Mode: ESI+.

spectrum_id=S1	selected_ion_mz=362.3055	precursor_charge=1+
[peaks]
| 91.054 | 999 | <C7H7+>
| 107.049 | 114 | <C7H7O+>
| 148.114 | 66 |
| 362.307 | 694 | <precursor>
The ion is C23H40NO2+. (p = 0.95). It comes off at 501 s.

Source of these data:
Organism or sample type: Escherichia coli
MS platform: Orbitrap ID-X
Preparation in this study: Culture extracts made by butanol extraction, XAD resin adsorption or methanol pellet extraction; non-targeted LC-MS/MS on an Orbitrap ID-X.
Medium: LB
Method: Orbitrap ID-X LC-MS/MS
Extract: methanol pellet extraction
Study: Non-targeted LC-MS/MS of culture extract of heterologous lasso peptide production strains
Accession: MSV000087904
